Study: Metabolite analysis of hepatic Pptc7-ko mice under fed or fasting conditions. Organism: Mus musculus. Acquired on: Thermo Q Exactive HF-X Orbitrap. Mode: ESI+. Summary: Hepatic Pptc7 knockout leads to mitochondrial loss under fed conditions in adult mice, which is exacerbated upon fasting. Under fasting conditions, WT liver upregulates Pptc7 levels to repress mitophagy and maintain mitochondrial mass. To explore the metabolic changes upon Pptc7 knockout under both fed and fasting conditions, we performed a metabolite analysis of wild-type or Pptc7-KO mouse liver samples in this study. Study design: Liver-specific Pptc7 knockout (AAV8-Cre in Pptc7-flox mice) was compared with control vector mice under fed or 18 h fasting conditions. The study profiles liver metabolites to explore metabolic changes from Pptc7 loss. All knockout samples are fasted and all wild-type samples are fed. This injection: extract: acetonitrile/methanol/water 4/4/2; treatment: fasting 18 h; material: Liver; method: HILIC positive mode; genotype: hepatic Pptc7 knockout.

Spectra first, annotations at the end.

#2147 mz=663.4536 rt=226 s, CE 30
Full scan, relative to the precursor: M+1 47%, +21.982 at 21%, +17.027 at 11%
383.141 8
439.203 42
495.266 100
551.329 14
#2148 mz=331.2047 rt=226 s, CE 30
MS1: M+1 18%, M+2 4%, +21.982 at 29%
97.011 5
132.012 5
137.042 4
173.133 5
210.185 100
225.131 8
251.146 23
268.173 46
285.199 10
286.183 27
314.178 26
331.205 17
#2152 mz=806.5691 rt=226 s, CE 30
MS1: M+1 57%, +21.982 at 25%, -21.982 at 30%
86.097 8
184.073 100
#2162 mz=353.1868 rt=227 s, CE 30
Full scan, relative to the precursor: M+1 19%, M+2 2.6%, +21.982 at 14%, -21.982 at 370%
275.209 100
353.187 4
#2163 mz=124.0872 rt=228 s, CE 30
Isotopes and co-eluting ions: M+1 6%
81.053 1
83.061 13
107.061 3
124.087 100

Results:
2147 (663.4536): Not annotated.
2148 (331.2047): Ion formula C16H31N2O3S+; adduct and structure open. Likely class: Carboxylic acids and derivatives.
Peak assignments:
- 97.011 = C5H5S+
- 132.012 = C4H6NO2S+
- 137.042 = C8H9S+
- 173.133 = C13H17+
- 210.185 = C13H24NO+
- 225.131 = C13H21OS+
- 251.146 = C15H23OS+
- 268.173 = C15H26NOS+
- 285.199 = C15H29N2OS+
- 286.183 = C15H28NO2S+
- 331.205 = C16H31N2O3S+ (precursor)
2152 (806.5691): Lipid PC 38:6 (C46H80NO8P, [M+H]+); chains and positions are not fixed.
Peak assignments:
- 86.097 = C5H12N+
- 184.073 = C5H15NO4P+
2162 (353.1868): Ion formula C16H30N2NaO3S+; adduct and structure open. Likely class: Carboxylic acids and derivatives. This ion alone may not settle the call. Estimated probability 0.94.
Peak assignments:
- 275.209 = C15H28N2NaO+
- 353.187 = C16H30N2NaO3S+ (precursor)
2163 (124.0872): Ion formula C6H10N3+; adduct and structure open.
Peak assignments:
- 83.061 = C4H7N2+
- 107.061 = C6H7N2+
- 124.087 = C6H10N3+ (precursor)
